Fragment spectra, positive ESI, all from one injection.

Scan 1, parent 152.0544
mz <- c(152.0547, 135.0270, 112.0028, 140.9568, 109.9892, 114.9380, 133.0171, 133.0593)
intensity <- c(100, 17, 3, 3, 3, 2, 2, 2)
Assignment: The ion is C4H10NO5+. Observed at 70 s.
Chance of each structure for C4H6O5 [M+NH4]+: Dimethyl dicarbonate, COC(=O)OC(=O)OC, p=0.12; something else, p=0.88
Assigned peaks: 152.0547 C4H10NO5+ (precursor); 135.0270 C4H7O5+ (NH3 lost)

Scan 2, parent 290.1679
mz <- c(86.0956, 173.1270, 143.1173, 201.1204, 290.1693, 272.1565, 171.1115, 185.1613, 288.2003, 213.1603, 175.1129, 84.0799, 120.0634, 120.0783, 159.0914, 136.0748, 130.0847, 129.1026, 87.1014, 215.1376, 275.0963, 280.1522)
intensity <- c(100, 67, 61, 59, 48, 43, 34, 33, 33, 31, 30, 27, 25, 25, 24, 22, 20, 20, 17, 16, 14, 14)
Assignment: Ion C12H24N3O5+, likely [M+H]+ of C12H23N3O5; structure open. Observed at 100 s.
Assigned peaks: 290.1693 C12H24N3O5+ (precursor); 272.1565 C12H22N3O4+ (H2O lost); 215.1376 C10H19N2O3+ (C2H5NO2 lost); 201.1204 C9H17N2O3+ (C3H7NO2 lost); 173.1270 C8H17N2O2+; 171.1115 C8H15N2O2+; 159.0914 C10H11N2+; 143.1173 C7H15N2O+; 136.0748 C8H10NO+; 130.0847 C6H12NO2+; 120.0634 C4H10NO3+; 86.0956 C5H12N+; 84.0799 C5H10N+

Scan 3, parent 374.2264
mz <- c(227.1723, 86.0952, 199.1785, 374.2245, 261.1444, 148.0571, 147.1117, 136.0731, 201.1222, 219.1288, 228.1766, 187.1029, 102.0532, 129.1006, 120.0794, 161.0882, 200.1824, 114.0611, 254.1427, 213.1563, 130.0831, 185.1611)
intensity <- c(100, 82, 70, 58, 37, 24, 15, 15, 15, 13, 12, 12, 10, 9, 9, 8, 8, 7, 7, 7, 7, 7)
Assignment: Ion C17H32N3O6+, likely [M+H]+ of C17H31N3O6; structure open. Observed at 122 s.
Chance of each structure for C17H31N3O6 [M+H]+: Leu-Leu-Glu, CC(C)CC(N)C(=O)NC(CC(C)C)C(=O)NC(CCC(=O)O)C(=O)O, p=0.09; Ile-Ile-Glu, CCC(C)C(N)C(=O)NC(C(=O)NC(CCC(=O)O)C(=O)O)C(C)CC, p=0.05; Leu-Ile-Glu, CCC(C)C(NC(=O)C(N)CC(C)C)C(=O)NC(CCC(=O)O)C(=O)O, p=0.04; Ile-Leu-Glu, CCC(C)C(N)C(=O)NC(CC(C)C)C(=O)NC(CCC(=O)O)C(=O)O, p=0.04; something else, p=0.78
Assigned peaks: 374.2245 C17H32N3O6+ (precursor); 227.1723 C12H23N2O2+; 201.1222 C9H17N2O3+; 199.1785 C11H23N2O+; 147.1117 C6H15N2O2+; 129.1006 C6H13N2O+; 120.0794 C8H10N+; 102.0532 C4H8NO2+; 86.0952 C5H12N+

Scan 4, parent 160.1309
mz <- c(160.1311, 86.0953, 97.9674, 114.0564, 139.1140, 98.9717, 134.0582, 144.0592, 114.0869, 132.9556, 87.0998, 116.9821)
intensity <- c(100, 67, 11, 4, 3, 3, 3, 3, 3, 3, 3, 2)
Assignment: The ion is C8H18NO2+. Observed at 133 s.
Assigned peaks: 160.1311 C8H18NO2+ (precursor); 86.0953 C5H12N+ (C3H6O2 lost)

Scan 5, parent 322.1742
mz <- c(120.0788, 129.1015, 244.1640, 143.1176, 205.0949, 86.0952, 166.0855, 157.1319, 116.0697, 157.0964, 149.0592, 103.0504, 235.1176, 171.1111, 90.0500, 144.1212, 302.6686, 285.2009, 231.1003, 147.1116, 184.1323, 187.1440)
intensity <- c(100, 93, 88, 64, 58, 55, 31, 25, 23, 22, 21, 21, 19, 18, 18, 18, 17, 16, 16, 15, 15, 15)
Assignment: Ion C16H24N3O4+, likely [M+H]+ of C16H23N3O4; structure open. Observed at 152 s.
Assigned peaks: 235.1176 C13H17NO3+•; 231.1003 C14H15O3+ (C2H9N3O lost); 205.0949 C11H13N2O2+; 184.1323 C10H18NO2+; 171.1111 C8H15N2O2+; 166.0855 C9H12NO2+; 157.1319 C8H17N2O+; 157.0964 C7H13N2O2+; 149.0592 C9H9O2+; 147.1116 C6H15N2O2+; 143.1176 C7H15N2O+; 129.1015 C6H13N2O+; 120.0788 C8H10N+; 116.0697 C5H10NO2+; 103.0504 C3H7N2O2+; 86.0952 C5H12N+

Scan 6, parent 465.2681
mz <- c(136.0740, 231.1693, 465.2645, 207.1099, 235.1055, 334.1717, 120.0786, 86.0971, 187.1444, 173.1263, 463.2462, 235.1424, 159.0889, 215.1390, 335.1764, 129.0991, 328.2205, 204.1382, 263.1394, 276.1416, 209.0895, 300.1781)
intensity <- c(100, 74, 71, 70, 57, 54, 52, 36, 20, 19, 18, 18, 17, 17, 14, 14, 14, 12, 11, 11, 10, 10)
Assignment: Ion C23H37N4O6+, likely [M+H]+ of C23H36N4O6; structure open. Observed at 170 s.
Assigned peaks: 465.2645 C23H37N4O6+ (precursor); 334.1717 C17H24N3O4+; 328.2205 C16H30N3O4+; 300.1781 C15H26NO5+; 276.1416 C12H22NO6+; 235.1424 C13H19N2O2+; 235.1055 C12H15N2O3+; 231.1693 C11H23N2O3+; 215.1390 C13H17N3+•; 209.0895 C10H13N2O3+; 207.1099 C11H15N2O2+; 173.1263 C8H17N2O2+; 136.0740 C8H10NO+; 120.0786 C8H10N+

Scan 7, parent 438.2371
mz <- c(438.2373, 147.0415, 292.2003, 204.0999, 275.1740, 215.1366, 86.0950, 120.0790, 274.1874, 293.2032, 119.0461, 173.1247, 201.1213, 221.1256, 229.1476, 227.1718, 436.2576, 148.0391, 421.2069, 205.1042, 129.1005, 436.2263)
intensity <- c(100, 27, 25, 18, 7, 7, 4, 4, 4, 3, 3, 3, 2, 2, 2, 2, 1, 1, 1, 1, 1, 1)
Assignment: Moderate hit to Dicoumaroyl Spermidine, O=C(C=Cc1ccc(O)cc1)NCCCCNCCCNC(=O)C=Cc1ccc(O)cc1; C25H31N3O4 as [M+H]+. The formula is firmer than the structure. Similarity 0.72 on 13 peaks. Observed at 176 s.
Assigned peaks: 438.2373 C25H32N3O4+ (precursor); 421.2069 C25H29N2O4+ (NH3 lost); 292.2003 C16H26N3O2+; 275.1740 C16H23N2O2+; 274.1874 C16H24N3O+; 221.1256 C12H17N2O2+; 204.0999 C12H14NO2+; 148.0391 C8H6NO2+; 147.0415 C7H5N3O+•; 119.0461 C6H5N3+•

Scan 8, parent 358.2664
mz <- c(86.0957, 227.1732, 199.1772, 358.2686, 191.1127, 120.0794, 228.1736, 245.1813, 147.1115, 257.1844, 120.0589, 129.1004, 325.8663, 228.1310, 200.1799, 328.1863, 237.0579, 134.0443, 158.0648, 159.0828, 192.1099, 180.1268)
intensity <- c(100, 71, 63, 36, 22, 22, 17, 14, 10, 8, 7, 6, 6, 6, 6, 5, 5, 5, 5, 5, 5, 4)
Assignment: Ion C18H36N3O4+, likely [M+H]+ of C18H35N3O4; structure open. Observed at 181 s.
Chance of each structure for C18H35N3O4 [M+H]+: Leu-leu-leu, CC(C)CC(N)C(=O)NC(CC(C)C)C(=O)NC(CC(C)C)C(=O)O, p=0.14; Ile-Ile-Ile, CCC(C)C(N)C(=O)NC(C(=O)NC(C(=O)O)C(C)CC)C(C)CC, p=0.04; Ile-Leu-Leu, CCC(C)C(N)C(=O)NC(CC(C)C)C(=O)NC(CC(C)C)C(=O)O, p=0.03; Leu-Ile-Leu, CCC(C)C(NC(=O)C(N)CC(C)C)C(=O)NC(CC(C)C)C(=O)O, p=0.03; something else, p=0.76
Assigned peaks: 358.2686 C18H36N3O4+ (precursor); 257.1844 C13H25N2O3+; 228.1736 C16H22N+; 228.1310 C10H18N3O3+; 227.1732 C12H23N2O2+; 147.1115 C6H15N2O2+; 134.0443 C4H8NO4+; 129.1004 C6H13N2O+; 120.0794 C8H10N+; 86.0957 C5H12N+

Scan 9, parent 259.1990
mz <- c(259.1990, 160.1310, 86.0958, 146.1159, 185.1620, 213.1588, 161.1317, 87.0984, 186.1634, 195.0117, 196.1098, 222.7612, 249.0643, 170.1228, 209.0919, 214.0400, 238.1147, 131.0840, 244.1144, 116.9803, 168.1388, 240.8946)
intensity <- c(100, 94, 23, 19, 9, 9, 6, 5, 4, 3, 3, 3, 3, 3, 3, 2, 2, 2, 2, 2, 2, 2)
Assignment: Ion C13H27N2O3+, likely [M+H]+ of C13H26N2O3; structure open. Class: Carboxylic acids and derivatives. Observed at 190 s.
Assigned peaks: 259.1990 C13H27N2O3+ (precursor); 213.1588 C11H21N2O2+ (C2H6O lost); 185.1620 C10H21N2O+ (C3H6O2 lost); 160.1310 C8H18NO2+ (C5H9NO lost); 146.1159 C7H16NO2+; 86.0958 C5H12N+

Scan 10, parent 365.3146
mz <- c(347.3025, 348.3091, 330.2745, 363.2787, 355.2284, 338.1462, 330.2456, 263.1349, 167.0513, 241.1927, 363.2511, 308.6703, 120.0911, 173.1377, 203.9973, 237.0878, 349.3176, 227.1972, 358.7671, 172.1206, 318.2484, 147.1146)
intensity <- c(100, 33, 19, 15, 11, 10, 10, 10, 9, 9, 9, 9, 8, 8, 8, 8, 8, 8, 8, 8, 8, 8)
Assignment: The ion is C22H41N2O2+. Observed at 336 s.
Assigned peaks: 348.3091 C22H40N2O+•; 347.3025 C22H39N2O+ (H2O lost); 330.2745 C22H36NO+ (H2O + NH3 lost); 227.1972 C14H27O2+; 147.1146 C11H15+

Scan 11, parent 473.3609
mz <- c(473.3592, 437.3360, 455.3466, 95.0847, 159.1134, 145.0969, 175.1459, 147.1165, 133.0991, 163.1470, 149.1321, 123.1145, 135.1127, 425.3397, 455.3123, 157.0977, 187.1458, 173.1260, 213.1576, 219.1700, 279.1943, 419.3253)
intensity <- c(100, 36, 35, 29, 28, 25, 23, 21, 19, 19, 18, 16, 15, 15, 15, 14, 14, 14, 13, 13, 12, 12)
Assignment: The ion is C30H49O4+. Observed at 345 s.
Assigned peaks: 473.3592 C30H49O4+ (precursor); 455.3466 C30H47O3+ (H2O lost); 437.3360 C30H45O2+ (2 H2O lost); 425.3397 C29H45O2+ (CH4O2 lost); 419.3253 C30H43O+ (3 H2O lost); 279.1943 C17H27O3+; 187.1458 C14H19+; 175.1459 C13H19+; 163.1470 C12H19+; 149.1321 C11H17+; 147.1165 C11H15+; 133.0991 C10H13+; 95.0847 C7H11+

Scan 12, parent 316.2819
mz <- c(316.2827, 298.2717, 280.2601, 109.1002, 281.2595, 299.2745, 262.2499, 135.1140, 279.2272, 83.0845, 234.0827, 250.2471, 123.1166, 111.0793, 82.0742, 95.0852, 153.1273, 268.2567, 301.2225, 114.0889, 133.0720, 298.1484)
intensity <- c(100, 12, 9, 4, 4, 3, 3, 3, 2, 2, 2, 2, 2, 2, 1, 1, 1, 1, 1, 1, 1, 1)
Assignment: The ion is C18H38NO3+. Observed at 377 s.
Assigned peaks: 316.2827 C18H38NO3+ (precursor); 298.2717 C18H36NO2+ (H2O lost); 280.2601 C18H34NO+ (2 H2O lost); 262.2499 C18H32N+ (3 H2O lost); 123.1166 C9H15+; 111.0793 C7H11O+; 109.1002 C8H13+; 95.0852 C7H11+; 83.0845 C6H11+

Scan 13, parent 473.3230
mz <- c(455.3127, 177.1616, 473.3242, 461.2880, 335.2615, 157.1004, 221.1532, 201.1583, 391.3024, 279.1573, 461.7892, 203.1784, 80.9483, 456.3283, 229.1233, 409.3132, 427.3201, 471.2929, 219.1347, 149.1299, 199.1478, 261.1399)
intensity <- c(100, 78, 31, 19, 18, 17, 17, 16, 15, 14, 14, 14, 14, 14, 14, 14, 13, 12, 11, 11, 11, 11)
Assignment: The ion is C29H45O5+. Observed at 404 s.
Assigned peaks: 473.3242 C29H45O5+ (precursor); 455.3127 C29H43O4+ (H2O lost); 279.1573 C16H23O4+; 221.1532 C14H21O2+; 219.1347 C14H19O2+; 203.1784 C15H23+; 199.1478 C15H19+; 177.1616 C13H21+; 157.1004 C12H13+

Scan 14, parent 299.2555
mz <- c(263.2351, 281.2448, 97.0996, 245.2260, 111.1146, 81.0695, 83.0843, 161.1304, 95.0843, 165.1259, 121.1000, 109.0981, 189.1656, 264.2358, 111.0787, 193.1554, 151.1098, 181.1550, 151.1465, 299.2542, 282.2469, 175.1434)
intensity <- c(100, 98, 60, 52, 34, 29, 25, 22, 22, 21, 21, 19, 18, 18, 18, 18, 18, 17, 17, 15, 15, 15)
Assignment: The ion is C18H35O3+. Observed at 464 s.
Assigned peaks: 299.2542 C18H35O3+ (precursor); 281.2448 C18H33O2+ (H2O lost); 263.2351 C18H31O+ (2 H2O lost); 245.2260 C18H29+ (3 H2O lost); 161.1304 C12H17+; 151.1465 C11H19+; 151.1098 C10H15O+; 121.1000 C9H13+; 111.0787 C7H11O+; 97.0996 C7H13+; 95.0843 C7H11+; 83.0843 C6H11+; 81.0695 C6H9+

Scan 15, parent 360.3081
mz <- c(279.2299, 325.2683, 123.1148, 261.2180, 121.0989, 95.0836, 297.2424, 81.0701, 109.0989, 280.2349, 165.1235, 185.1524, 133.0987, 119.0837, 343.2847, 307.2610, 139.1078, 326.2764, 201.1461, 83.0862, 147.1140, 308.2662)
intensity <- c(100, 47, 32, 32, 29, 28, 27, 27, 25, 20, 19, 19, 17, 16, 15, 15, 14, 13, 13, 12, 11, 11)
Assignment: Ion C20H42NO4+, likely [M+NH4]+ of C20H38O4; structure open. Observed at 473 s.
Assigned peaks: 307.2610 C20H35O2+ (2 H2O + NH3 lost); 279.2299 C18H31O2+ (C2H11NO2 lost); 261.2180 C18H29O+ (C2H13NO3 lost); 201.1461 C11H21O3+; 185.1524 C11H21O2+; 123.1148 C9H15+; 119.0837 C9H11+; 95.0836 C7H11+; 81.0701 C6H9+

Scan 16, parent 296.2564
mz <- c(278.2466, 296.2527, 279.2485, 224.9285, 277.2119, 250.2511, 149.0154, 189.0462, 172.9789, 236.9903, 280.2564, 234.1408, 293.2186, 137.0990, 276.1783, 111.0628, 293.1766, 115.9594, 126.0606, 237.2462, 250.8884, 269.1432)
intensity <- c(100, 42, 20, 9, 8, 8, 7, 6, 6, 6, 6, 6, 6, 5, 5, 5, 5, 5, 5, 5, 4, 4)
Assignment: The ion is C18H34NO2+. Observed at 486 s.
Assigned peaks: 296.2527 C18H34NO2+ (precursor); 278.2466 C18H32NO+ (H2O lost); 250.2511 C17H32N+ (CH2O2 lost)

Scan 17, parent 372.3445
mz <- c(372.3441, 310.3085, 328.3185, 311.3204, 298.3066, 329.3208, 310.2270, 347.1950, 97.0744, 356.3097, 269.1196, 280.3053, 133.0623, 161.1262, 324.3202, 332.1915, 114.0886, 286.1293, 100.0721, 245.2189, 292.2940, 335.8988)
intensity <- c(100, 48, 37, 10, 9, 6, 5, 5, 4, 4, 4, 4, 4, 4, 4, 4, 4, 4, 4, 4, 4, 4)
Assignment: The ion is C22H46NO3+. Observed at 493 s.
Assigned peaks: 372.3441 C22H46NO3+ (precursor); 328.3185 C20H42NO2+ (C2H4O lost); 310.3085 C20H40NO+ (C2H6O2 lost); 298.3066 C19H40NO+ (C3H6O2 lost)

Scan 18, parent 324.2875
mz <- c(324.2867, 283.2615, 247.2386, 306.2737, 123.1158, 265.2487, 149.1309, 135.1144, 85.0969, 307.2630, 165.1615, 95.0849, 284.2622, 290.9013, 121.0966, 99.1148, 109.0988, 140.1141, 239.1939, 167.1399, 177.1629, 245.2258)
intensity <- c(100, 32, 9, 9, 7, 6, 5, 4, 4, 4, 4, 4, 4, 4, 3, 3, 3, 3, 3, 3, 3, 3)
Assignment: The ion is C20H38NO2+. Observed at 509 s.
Assigned peaks: 324.2867 C20H38NO2+ (precursor); 283.2615 C18H35O2+ (C2H3N lost); 265.2487 C18H33O+ (C2H5NO lost); 247.2386 C18H31+ (C2H7NO2 lost); 245.2258 C18H29+ (C2H9NO2 lost); 177.1629 C13H21+; 165.1615 C12H21+; 149.1309 C11H17+; 123.1158 C9H15+; 99.1148 C7H15+; 95.0849 C7H11+

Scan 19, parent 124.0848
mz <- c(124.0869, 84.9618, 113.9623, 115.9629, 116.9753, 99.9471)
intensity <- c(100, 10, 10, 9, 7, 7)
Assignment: Unassigned. Observed at 557 s.

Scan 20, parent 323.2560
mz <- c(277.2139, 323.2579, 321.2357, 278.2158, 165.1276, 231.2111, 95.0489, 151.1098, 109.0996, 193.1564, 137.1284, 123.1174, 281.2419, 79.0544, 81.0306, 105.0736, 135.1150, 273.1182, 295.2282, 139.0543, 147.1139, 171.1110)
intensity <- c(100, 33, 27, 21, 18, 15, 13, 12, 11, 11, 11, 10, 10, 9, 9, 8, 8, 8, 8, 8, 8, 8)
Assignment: The ion is C20H35O3+. Observed at 588 s.
Assigned peaks: 323.2579 C20H35O3+ (precursor); 277.2139 C18H29O2+ (C2H6O lost); 193.1564 C13H21O+; 151.1098 C10H15O+; 135.1150 C10H15+; 109.0996 C8H13+; 95.0489 C6H7O+; 79.0544 C6H7+

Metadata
Sample origin: Mus musculus
Mass spectrometer: maXis
Run details: material: feces; antibiotics: none; health: NASH,lean, adenomas; method: reverse phase C18, ESI positive, maXis Impact HD; extract: ethanol-water (9:1); time: 11 months; treatment: normal chow diet; strain: C57Bl/6; genotype: wild type
Dataset: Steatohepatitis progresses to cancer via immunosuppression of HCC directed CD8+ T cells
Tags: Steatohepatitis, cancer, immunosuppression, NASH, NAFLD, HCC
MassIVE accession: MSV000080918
